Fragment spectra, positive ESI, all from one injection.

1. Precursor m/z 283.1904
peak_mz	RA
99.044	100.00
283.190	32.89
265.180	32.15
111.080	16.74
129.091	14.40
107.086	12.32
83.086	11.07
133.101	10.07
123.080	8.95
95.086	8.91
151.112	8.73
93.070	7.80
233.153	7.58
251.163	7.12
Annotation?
Likely formula C16H26O4 ([M+H]+, ion C16H27O4+). (p = 0.84). Eluted at 504 s.
Assigned peaks: 83.086 C6H11+; 93.070 C7H9+; 95.086 C7H11+; 99.044 C5H7O2+; 107.086 C8H11+; 111.080 C7H11O+; 123.080 C8H11O+; 129.091 C7H13O2+; 133.101 C10H13+; 151.112 C10H15O+; 233.153 C15H21O2+ (CH6O2 lost); 265.180 C16H25O3+ (H2O lost); 283.190 C16H27O4+ precursor

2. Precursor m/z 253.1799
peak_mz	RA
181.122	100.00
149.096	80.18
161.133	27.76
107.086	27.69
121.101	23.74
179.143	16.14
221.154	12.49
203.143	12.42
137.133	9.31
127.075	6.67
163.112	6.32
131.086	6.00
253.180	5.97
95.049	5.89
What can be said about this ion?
Ion formula C15H25O3+; adduct and structure open. (p = 1.00). Eluted at 504 s.
Assigned peaks: 95.049 C6H7O+; 107.086 C8H11+; 121.101 C9H13+; 127.075 C7H11O2+; 131.086 C10H11+; 137.133 C10H17+; 149.096 C10H13O+; 161.133 C12H17+ (C3H8O3 lost); 163.112 C11H15O+ (C4H10O2 lost); 179.143 C12H19O+ (C3H6O2 lost); 181.122 C11H17O2+ (C4H8O lost); 203.143 C14H19O+ (CH6O2 lost); 221.154 C14H21O2+ (CH4O lost); 253.180 C15H25O3+ precursor

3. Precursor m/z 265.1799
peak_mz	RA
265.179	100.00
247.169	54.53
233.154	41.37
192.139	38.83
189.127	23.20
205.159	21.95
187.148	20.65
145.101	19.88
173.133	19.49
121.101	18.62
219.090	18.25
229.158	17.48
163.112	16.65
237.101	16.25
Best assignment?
Ion formula C16H25O3+; adduct and structure open. (p = 1.00). Eluted at 505 s.
Assigned peaks: 121.101 C9H13+; 145.101 C11H13+; 163.112 C11H15O+; 173.133 C13H17+ (C3H8O3 lost); 187.148 C14H19+ (C2H6O3 lost); 189.127 C13H17O+ (C3H8O2 lost); 205.159 C14H21O+ (C2H4O2 lost); 229.158 C16H21O+ (2 H2O lost); 233.154 C15H21O2+ (CH4O lost); 247.169 C16H23O2+ (H2O lost); 265.179 C16H25O3+ precursor

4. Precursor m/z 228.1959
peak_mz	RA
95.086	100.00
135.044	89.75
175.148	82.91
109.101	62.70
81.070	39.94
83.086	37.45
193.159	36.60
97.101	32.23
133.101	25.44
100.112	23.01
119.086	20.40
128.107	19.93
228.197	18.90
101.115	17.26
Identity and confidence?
Likely formula C13H25NO2 ([M+H]+, ion C13H26NO2+). Likely class: Fatty Acyls. (p = 0.94). Eluted at 506 s.
Assigned peaks: 81.070 C6H9+; 83.086 C6H11+; 95.086 C7H11+; 97.101 C7H13+; 100.112 C6H14N+; 109.101 C8H13+; 119.086 C9H11+; 128.107 C7H14NO+; 133.101 C10H13+ (C3H13NO2 lost); 175.148 C13H19+ (2 H2O + NH3 lost); 193.159 C13H21O+ (H2O + NH3 lost); 228.197 C13H26NO2+ precursor
Possible structures for C13H25NO2 [M+H]+ (probability): 13-aminotridec-8-enoic acid, NCCCCC=CCCCCCCC(=O)O, p=38%; other, p=62%

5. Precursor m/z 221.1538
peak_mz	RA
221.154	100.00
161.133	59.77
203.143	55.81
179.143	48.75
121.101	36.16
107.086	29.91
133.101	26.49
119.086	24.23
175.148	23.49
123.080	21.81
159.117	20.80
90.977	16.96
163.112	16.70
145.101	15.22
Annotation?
Ion formula C14H21O2+; adduct and structure open. (p = 1.00). Eluted at 507 s.
Assigned peaks: 107.086 C8H11+; 119.086 C9H11+; 121.101 C9H13+; 123.080 C8H11O+ (C6H10O lost); 133.101 C10H13+ (C4H8O2 lost); 145.101 C11H13+ (C3H8O2 lost); 159.117 C12H15+ (C2H6O2 lost); 161.133 C12H17+ (C2H4O2 lost); 163.112 C11H15O+ (C3H6O lost); 175.148 C13H19+ (CH2O2 lost); 179.143 C12H19O+ (C2H2O lost); 203.143 C14H19O+ (H2O lost); 221.154 C14H21O2+ precursor

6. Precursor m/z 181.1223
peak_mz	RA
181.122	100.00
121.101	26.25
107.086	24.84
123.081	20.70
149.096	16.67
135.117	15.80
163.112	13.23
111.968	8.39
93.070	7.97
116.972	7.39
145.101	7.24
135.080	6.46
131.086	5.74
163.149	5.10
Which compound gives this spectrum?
Ion formula C11H17O2+; adduct and structure open. (p = 1.00) Possibly an in-source product of scan 2. Eluted at 508 s.
Assigned peaks: 93.070 C7H9+ (C4H8O2 lost); 107.086 C8H11+ (C3H6O2 lost); 121.101 C9H13+ (C2H4O2 lost); 123.081 C8H11O+ (C3H6O lost); 131.086 C10H11+ (CH6O2 lost); 135.080 C9H11O+ (C2H6O lost); 135.117 C10H15+ (CH2O2 lost); 145.101 C11H13+ (2 H2O lost); 149.096 C10H13O+ (CH4O lost); 163.112 C11H15O+ (H2O lost); 181.122 C11H17O2+ precursor

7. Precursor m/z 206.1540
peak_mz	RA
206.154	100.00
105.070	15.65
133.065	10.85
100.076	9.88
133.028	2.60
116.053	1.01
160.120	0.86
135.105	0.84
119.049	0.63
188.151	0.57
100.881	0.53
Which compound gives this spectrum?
Likely formula C13H19NO ([M+H]+, ion C13H20NO+). (p = 0.97). Eluted at 509 s.
Assigned peaks: 100.076 C5H10NO+; 105.070 C8H9+; 119.049 C8H7O+ (C5H13N lost); 133.065 C9H9O+ (C4H11N lost); 206.154 C13H20NO+ precursor

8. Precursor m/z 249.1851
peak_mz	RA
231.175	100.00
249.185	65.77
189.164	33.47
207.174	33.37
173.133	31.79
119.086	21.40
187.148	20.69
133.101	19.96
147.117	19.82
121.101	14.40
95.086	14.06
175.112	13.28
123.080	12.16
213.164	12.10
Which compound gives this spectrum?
Ion formula C16H25O2+; adduct and structure open. Likely class: Prenol lipids. (p = 1.00). Eluted at 510 s.
Assigned peaks: 95.086 C7H11+; 119.086 C9H11+; 121.101 C9H13+; 123.080 C8H11O+; 133.101 C10H13+; 147.117 C11H15+; 173.133 C13H17+ (C3H8O2 lost); 175.112 C12H15O+ (C4H10O lost); 187.148 C14H19+ (C2H6O2 lost); 189.164 C14H21+ (C2H4O2 lost); 207.174 C14H23O+ (C2H2O lost); 213.164 C16H21+ (2 H2O lost); 231.175 C16H23O+ (H2O lost); 249.185 C16H25O2+ precursor

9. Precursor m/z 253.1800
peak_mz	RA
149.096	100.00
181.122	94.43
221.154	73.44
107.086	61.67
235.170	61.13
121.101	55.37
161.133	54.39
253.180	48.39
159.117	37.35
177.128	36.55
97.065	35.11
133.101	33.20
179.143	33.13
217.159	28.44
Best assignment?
Ion formula C15H25O3+; adduct and structure open. (p = 1.00). Eluted at 510 s.
Assigned peaks: 97.065 C6H9O+; 107.086 C8H11+; 121.101 C9H13+; 133.101 C10H13+; 149.096 C10H13O+; 159.117 C12H15+ (C3H10O3 lost); 161.133 C12H17+ (C3H8O3 lost); 177.128 C12H17O+ (C3H8O2 lost); 179.143 C12H19O+ (C3H6O2 lost); 181.122 C11H17O2+ (C4H8O lost); 217.159 C15H21O+ (2 H2O lost); 221.154 C14H21O2+ (CH4O lost); 235.170 C15H23O2+ (H2O lost); 253.180 C15H25O3+ precursor

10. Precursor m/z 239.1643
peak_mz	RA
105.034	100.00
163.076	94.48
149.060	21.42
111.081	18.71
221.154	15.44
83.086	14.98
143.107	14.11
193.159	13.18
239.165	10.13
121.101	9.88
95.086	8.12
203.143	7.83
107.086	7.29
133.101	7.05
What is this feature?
Ion formula C14H23O3+; adduct and structure open. (p = 0.99). Eluted at 511 s.
Assigned peaks: 83.086 C6H11+; 95.086 C7H11+; 105.034 C7H5O+; 107.086 C8H11+; 111.081 C7H11O+; 121.101 C9H13+; 133.101 C10H13+; 143.107 C8H15O2+ (C6H8O lost); 193.159 C13H21O+ (CH2O2 lost); 203.143 C14H19O+ (2 H2O lost); 221.154 C14H21O2+ (H2O lost); 239.165 C14H23O3+ precursor

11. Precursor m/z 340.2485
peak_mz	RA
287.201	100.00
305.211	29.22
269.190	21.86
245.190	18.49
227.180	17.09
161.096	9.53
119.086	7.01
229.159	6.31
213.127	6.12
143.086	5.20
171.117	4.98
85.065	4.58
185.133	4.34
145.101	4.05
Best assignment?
Likely formula C19H30O4 ([M+NH4]+, ion C19H34NO4+). (p = 0.99). Eluted at 512 s.
Assigned peaks: 85.065 C5H9O+; 119.086 C9H11+; 143.086 C11H11+; 145.101 C11H13+; 161.096 C11H13O+; 171.117 C13H15+; 185.133 C14H17+; 227.180 C17H23+; 229.159 C16H21O+; 245.190 C17H25O+ (C2H9NO3 lost); 269.190 C19H25O+ (H9NO3 lost); 287.201 C19H27O2+ (2 H2O + NH3 lost); 305.211 C19H29O3+ (H2O + NH3 lost)

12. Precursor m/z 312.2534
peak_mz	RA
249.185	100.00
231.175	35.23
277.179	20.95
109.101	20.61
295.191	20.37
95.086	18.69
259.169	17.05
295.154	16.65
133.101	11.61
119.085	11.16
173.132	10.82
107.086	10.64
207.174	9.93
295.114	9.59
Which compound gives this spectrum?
Ion formula C18H34NO3+; adduct and structure open. (p = 0.91). Eluted at 512 s.
Assigned peaks: 95.086 C7H11+; 107.086 C8H11+; 109.101 C8H13+; 119.085 C9H11+; 133.101 C10H13+; 207.174 C14H23O+; 231.175 C16H23O+ (C2H11NO2 lost); 249.185 C16H25O2+ (C2H9NO lost)

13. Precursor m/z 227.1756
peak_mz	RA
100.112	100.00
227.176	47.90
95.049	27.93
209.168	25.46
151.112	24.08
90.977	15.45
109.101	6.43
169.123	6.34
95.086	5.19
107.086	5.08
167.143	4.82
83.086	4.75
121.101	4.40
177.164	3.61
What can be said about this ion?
Ion formula C12H23N2O2+; adduct and structure open. (p = 0.99). Eluted at 513 s.
Assigned peaks: 83.086 C6H11+; 95.049 C6H7O+; 95.086 C7H11+; 100.112 C6H14N+; 107.086 C8H11+; 109.101 C8H13+; 121.101 C9H13+; 151.112 C10H15O+ (C2H8N2O lost); 167.143 C11H19O+ (CH4N2O lost); 169.123 C10H17O2+ (C2H6N2 lost); 227.176 C12H23N2O2+ precursor

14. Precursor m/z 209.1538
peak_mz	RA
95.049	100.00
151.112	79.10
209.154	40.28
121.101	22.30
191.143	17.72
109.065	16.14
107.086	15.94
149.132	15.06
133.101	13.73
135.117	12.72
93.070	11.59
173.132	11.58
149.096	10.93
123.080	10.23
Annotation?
Likely formula C13H20O2 ([M+H]+, ion C13H21O2+). (p = 0.79). Eluted at 513 s.
Assigned peaks: 93.070 C7H9+; 95.049 C6H7O+; 107.086 C8H11+; 109.065 C7H9O+; 121.101 C9H13+ (C4H8O2 lost); 123.080 C8H11O+ (C5H10O lost); 133.101 C10H13+ (C3H8O2 lost); 135.117 C10H15+ (C3H6O2 lost); 149.096 C10H13O+ (C3H8O lost); 149.132 C11H17+ (C2H4O2 lost); 151.112 C10H15O+ (C3H6O lost); 173.132 C13H17+ (2 H2O lost); 191.143 C13H19O+ (H2O lost); 209.154 C13H21O2+ precursor

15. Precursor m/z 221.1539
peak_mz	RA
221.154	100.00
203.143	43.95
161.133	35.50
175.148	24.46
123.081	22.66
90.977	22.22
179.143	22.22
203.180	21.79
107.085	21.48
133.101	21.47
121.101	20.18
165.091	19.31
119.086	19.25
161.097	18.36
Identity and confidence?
Ion formula C14H21O2+; adduct and structure open. (p = 0.99). Eluted at 514 s.
Assigned peaks: 107.085 C8H11+; 119.086 C9H11+; 121.101 C9H13+; 123.081 C8H11O+ (C6H10O lost); 133.101 C10H13+ (C4H8O2 lost); 161.097 C11H13O+ (C3H8O lost); 161.133 C12H17+ (C2H4O2 lost); 165.091 C10H13O2+ (C4H8 lost); 175.148 C13H19+ (CH2O2 lost); 179.143 C12H19O+ (C2H2O lost); 203.143 C14H19O+ (H2O lost); 221.154 C14H21O2+ precursor

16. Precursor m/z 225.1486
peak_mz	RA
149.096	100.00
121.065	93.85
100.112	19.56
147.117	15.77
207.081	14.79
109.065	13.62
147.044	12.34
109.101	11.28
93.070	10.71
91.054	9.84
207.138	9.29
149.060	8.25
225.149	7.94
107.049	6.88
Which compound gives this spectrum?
Ion formula C13H21O3+; adduct and structure open. (p = 1.00). Eluted at 515 s.
Assigned peaks: 91.054 C7H7+; 93.070 C7H9+; 107.049 C7H7O+; 109.065 C7H9O+; 109.101 C8H13+; 121.065 C8H9O+; 147.117 C11H15+ (C2H6O3 lost); 149.096 C10H13O+ (C3H8O2 lost); 207.138 C13H19O2+ (H2O lost); 225.149 C13H21O3+ precursor

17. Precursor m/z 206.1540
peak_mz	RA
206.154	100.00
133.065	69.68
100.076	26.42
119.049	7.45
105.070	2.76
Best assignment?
Likely formula C13H19NO ([M+H]+, ion C13H20NO+). Likely class: Benzene and substituted derivatives. (p = 0.99). Eluted at 515 s.
Assigned peaks: 100.076 C5H10NO+; 119.049 C8H7O+ (C5H13N lost); 133.065 C9H9O+ (C4H11N lost); 206.154 C13H20NO+ precursor

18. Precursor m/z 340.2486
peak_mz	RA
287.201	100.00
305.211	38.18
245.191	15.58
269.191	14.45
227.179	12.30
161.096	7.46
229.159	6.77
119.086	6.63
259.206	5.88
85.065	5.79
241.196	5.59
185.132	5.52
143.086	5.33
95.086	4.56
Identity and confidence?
Ion formula C19H34NO4+; adduct and structure open. (p = 1.00). Eluted at 522 s.
Assigned peaks: 85.065 C5H9O+; 95.086 C7H11+; 119.086 C9H11+; 143.086 C11H11+; 161.096 C11H13O+; 185.132 C14H17+; 227.179 C17H23+; 229.159 C16H21O+; 241.196 C18H25+ (CH9NO4 lost); 245.191 C17H25O+ (C2H9NO3 lost); 259.206 C18H27O+ (CH7NO3 lost); 269.191 C19H25O+ (H9NO3 lost); 287.201 C19H27O2+ (2 H2O + NH3 lost); 305.211 C19H29O3+ (H2O + NH3 lost)

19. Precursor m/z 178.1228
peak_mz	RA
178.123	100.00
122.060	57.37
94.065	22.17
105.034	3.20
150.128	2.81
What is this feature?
Likely formula C11H15NO ([M+H]+, ion C11H16NO+). Likely class: Benzene and substituted derivatives. (p = 0.99). Eluted at 523 s.
Assigned peaks: 94.065 C6H8N+ (C5H8O lost); 105.034 C7H5O+ (C4H11N lost); 122.060 C7H8NO+ (C4H8 lost); 150.128 C10H16N+ (CO lost); 178.123 C11H16NO+ precursor

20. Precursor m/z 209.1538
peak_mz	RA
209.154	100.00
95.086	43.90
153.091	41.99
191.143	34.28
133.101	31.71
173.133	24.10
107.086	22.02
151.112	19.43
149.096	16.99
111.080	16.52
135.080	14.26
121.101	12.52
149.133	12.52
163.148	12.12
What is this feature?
Ion formula C13H21O2+; adduct and structure open. (p = 1.00). Eluted at 523 s.
Assigned peaks: 95.086 C7H11+; 107.086 C8H11+; 111.080 C7H11O+ (C6H10O lost); 121.101 C9H13+ (C4H8O2 lost); 133.101 C10H13+ (C3H8O2 lost); 135.080 C9H11O+ (C4H10O lost); 149.096 C10H13O+ (C3H8O lost); 149.133 C11H17+ (C2H4O2 lost); 151.112 C10H15O+ (C3H6O lost); 153.091 C9H13O2+ (C4H8 lost); 163.148 C12H19+ (CH2O2 lost); 173.133 C13H17+ (2 H2O lost); 191.143 C13H19O+ (H2O lost); 209.154 C13H21O2+ precursor

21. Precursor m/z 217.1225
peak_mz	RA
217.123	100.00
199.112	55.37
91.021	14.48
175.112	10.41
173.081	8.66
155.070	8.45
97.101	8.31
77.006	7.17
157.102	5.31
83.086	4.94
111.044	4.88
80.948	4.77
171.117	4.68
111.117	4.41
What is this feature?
Ion formula C14H17O2+; adduct and structure open. (p = 0.99). Eluted at 524 s.
Assigned peaks: 83.086 C6H11+; 97.101 C7H13+; 111.044 C6H7O2+; 157.102 C12H13+ (C2H4O2 lost); 171.117 C13H15+ (CH2O2 lost); 175.112 C12H15O+ (C2H2O lost); 199.112 C14H15O+ (H2O lost); 217.123 C14H17O2+ precursor

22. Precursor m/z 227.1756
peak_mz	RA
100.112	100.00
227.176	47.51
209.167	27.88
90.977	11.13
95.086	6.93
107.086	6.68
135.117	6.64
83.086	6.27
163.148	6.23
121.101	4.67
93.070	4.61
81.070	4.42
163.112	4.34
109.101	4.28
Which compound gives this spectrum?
Ion formula C12H23N2O2+; adduct and structure open. (p = 1.00). Eluted at 524 s.
Assigned peaks: 81.070 C6H9+; 83.086 C6H11+; 93.070 C7H9+; 95.086 C7H11+; 100.112 C6H14N+; 107.086 C8H11+; 109.101 C8H13+; 121.101 C9H13+; 135.117 C10H15+ (C2H8N2O2 lost); 163.112 C11H15O+ (CH8N2O lost); 227.176 C12H23N2O2+ precursor

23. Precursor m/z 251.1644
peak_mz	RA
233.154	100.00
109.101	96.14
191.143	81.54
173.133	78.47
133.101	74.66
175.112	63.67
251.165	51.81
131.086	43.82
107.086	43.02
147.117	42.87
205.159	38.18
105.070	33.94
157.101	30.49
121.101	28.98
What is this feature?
Ion formula C15H23O3+; adduct and structure open. (p = 1.00). Eluted at 525 s.
Assigned peaks: 105.070 C8H9+; 107.086 C8H11+; 109.101 C8H13+; 121.101 C9H13+; 131.086 C10H11+; 133.101 C10H13+; 147.117 C11H15+; 157.101 C12H13+ (C3H10O3 lost); 173.133 C13H17+ (C2H6O3 lost); 175.112 C12H15O+ (C3H8O2 lost); 191.143 C13H19O+ (C2H4O2 lost); 205.159 C14H21O+ (CH2O2 lost); 233.154 C15H21O2+ (H2O lost); 251.165 C15H23O3+ precursor

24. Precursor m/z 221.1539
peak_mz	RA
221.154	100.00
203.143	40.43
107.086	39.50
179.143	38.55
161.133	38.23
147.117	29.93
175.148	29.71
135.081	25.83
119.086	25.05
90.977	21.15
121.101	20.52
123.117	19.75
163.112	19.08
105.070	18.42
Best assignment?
Ion formula C14H21O2+; adduct and structure open. (p = 1.00). Eluted at 526 s.
Assigned peaks: 105.070 C8H9+; 107.086 C8H11+; 119.086 C9H11+; 121.101 C9H13+; 123.117 C9H15+ (C5H6O2 lost); 135.081 C9H11O+ (C5H10O lost); 147.117 C11H15+ (C3H6O2 lost); 161.133 C12H17+ (C2H4O2 lost); 163.112 C11H15O+ (C3H6O lost); 175.148 C13H19+ (CH2O2 lost); 179.143 C12H19O+ (C2H2O lost); 203.143 C14H19O+ (H2O lost); 221.154 C14H21O2+ precursor

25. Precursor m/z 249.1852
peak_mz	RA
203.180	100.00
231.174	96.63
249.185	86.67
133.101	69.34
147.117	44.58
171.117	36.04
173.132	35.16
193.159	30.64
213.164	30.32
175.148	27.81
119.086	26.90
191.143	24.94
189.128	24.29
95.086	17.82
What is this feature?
Likely formula C16H24O2 ([M+H]+, ion C16H25O2+). (p = 0.80). Eluted at 527 s.
Assigned peaks: 95.086 C7H11+; 119.086 C9H11+; 133.101 C10H13+; 147.117 C11H15+; 171.117 C13H15+ (C3H10O2 lost); 173.132 C13H17+ (C3H8O2 lost); 175.148 C13H19+ (C3H6O2 lost); 189.128 C13H17O+ (C3H8O lost); 191.143 C13H19O+ (C3H6O lost); 193.159 C13H21O+ (C3H4O lost); 203.180 C15H23+ (CH2O2 lost); 213.164 C16H21+ (2 H2O lost); 231.174 C16H23O+ (H2O lost); 249.185 C16H25O2+ precursor

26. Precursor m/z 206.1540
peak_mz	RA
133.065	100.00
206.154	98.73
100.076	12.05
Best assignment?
Likely formula C13H19NO ([M+H]+, ion C13H20NO+). (p = 0.99). Eluted at 529 s.
Assigned peaks: 100.076 C5H10NO+; 133.065 C9H9O+ (C4H11N lost); 206.154 C13H20NO+ precursor

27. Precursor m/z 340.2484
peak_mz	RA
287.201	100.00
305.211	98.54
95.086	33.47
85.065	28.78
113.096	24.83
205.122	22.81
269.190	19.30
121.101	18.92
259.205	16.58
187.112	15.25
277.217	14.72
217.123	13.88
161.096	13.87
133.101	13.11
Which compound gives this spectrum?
Ion formula C19H34NO4+; adduct and structure open. (p = 0.99). Eluted at 529 s.
Assigned peaks: 85.065 C5H9O+; 95.086 C7H11+; 113.096 C7H13O+; 121.101 C9H13+; 133.101 C10H13+; 161.096 C11H13O+; 187.112 C13H15O+; 259.205 C18H27O+ (CH7NO3 lost); 269.190 C19H25O+ (H9NO3 lost); 277.217 C18H29O2+ (CH5NO2 lost); 287.201 C19H27O2+ (2 H2O + NH3 lost); 305.211 C19H29O3+ (H2O + NH3 lost)

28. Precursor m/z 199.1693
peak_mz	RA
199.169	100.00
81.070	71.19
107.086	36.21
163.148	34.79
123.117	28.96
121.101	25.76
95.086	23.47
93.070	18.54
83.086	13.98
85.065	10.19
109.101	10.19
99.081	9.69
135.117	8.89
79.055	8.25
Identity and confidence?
Ion formula C12H23O2+; adduct and structure open. (p = 1.00). Eluted at 530 s.
Assigned peaks: 79.055 C6H7+; 81.070 C6H9+; 83.086 C6H11+; 85.065 C5H9O+; 93.070 C7H9+; 95.086 C7H11+; 99.081 C6H11O+; 107.086 C8H11+ (C4H12O2 lost); 109.101 C8H13+ (C4H10O2 lost); 121.101 C9H13+ (C3H10O2 lost); 123.117 C9H15+ (C3H8O2 lost); 135.117 C10H15+ (C2H8O2 lost); 163.148 C12H19+ (2 H2O lost); 199.169 C12H23O2+ precursor

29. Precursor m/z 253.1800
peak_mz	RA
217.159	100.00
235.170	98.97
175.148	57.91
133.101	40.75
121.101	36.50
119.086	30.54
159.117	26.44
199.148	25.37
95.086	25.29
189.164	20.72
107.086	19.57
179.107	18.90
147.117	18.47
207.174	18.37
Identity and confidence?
Ion formula C15H25O3+; adduct and structure open. (p = 1.00). Eluted at 531 s.
Assigned peaks: 95.086 C7H11+; 107.086 C8H11+; 119.086 C9H11+; 121.101 C9H13+; 133.101 C10H13+; 147.117 C11H15+; 159.117 C12H15+ (C3H10O3 lost); 175.148 C13H19+ (C2H6O3 lost); 179.107 C11H15O2+ (C4H10O lost); 189.164 C14H21+ (CH2O2 + H2O lost); 199.148 C15H19+ (3 H2O lost); 207.174 C14H23O+ (CH2O2 lost); 217.159 C15H21O+ (2 H2O lost); 235.170 C15H23O2+ (H2O lost)

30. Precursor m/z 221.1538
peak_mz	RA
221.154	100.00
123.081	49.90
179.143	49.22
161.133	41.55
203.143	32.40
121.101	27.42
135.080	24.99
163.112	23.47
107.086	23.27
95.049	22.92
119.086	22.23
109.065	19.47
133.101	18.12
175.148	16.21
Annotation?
Ion formula C14H21O2+; adduct and structure open. (p = 1.00). Eluted at 536 s.
Assigned peaks: 95.049 C6H7O+; 107.086 C8H11+; 109.065 C7H9O+; 119.086 C9H11+; 121.101 C9H13+; 123.081 C8H11O+ (C6H10O lost); 133.101 C10H13+ (C4H8O2 lost); 135.080 C9H11O+ (C5H10O lost); 161.133 C12H17+ (C2H4O2 lost); 163.112 C11H15O+ (C3H6O lost); 175.148 C13H19+ (CH2O2 lost); 179.143 C12H19O+ (C2H2O lost); 203.143 C14H19O+ (H2O lost); 221.154 C14H21O2+ precursor

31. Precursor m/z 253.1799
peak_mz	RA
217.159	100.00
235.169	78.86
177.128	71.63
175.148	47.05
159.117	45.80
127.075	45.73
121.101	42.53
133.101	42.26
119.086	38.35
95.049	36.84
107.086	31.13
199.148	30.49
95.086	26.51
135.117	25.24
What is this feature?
Ion formula C15H25O3+; adduct and structure open. (p = 1.00). Eluted at 537 s.
Assigned peaks: 95.049 C6H7O+; 95.086 C7H11+; 107.086 C8H11+; 119.086 C9H11+; 121.101 C9H13+; 127.075 C7H11O2+; 133.101 C10H13+; 135.117 C10H15+; 159.117 C12H15+ (C3H10O3 lost); 175.148 C13H19+ (C2H6O3 lost); 177.128 C12H17O+ (C3H8O2 lost); 199.148 C15H19+ (3 H2O lost); 217.159 C15H21O+ (2 H2O lost); 235.169 C15H23O2+ (H2O lost)

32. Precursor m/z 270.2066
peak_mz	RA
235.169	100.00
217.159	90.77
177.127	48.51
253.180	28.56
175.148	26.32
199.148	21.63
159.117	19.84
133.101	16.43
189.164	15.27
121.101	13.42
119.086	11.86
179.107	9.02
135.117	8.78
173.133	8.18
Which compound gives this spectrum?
Likely formula C15H24O3 ([M+NH4]+, ion C15H28NO3+). (p = 1.00). Eluted at 537 s.
Assigned peaks: 119.086 C9H11+; 121.101 C9H13+; 133.101 C10H13+; 135.117 C10H15+; 159.117 C12H15+; 173.133 C13H17+ (C2H11NO3 lost); 175.148 C13H19+ (C2H9NO3 lost); 177.127 C12H17O+ (C3H11NO2 lost); 189.164 C14H21+ (CH7NO3 lost); 199.148 C15H19+ (H9NO3 lost); 217.159 C15H21O+ (2 H2O + NH3 lost); 235.169 C15H23O2+ (H2O + NH3 lost); 253.180 C15H25O3+ (NH3 lost)

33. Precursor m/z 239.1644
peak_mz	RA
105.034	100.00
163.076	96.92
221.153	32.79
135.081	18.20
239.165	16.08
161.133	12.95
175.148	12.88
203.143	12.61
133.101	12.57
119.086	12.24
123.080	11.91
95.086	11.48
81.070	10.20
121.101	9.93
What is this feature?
Ion formula C14H23O3+; adduct and structure open. (p = 1.00). Eluted at 538 s.
Assigned peaks: 81.070 C6H9+; 95.086 C7H11+; 105.034 C7H5O+; 119.086 C9H11+; 121.101 C9H13+; 123.080 C8H11O+; 133.101 C10H13+; 135.081 C9H11O+; 161.133 C12H17+ (C2H6O3 lost); 175.148 C13H19+ (CH2O2 + H2O lost); 203.143 C14H19O+ (2 H2O lost); 221.153 C14H21O2+ (H2O lost); 239.165 C14H23O3+ precursor

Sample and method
Source given for the study: environmental samples
MS platform: Q Exactive
Material: reef water dissolved organic matter
Setting: coral reef
Study: Moorea2021 Diel PearlJam Recharge
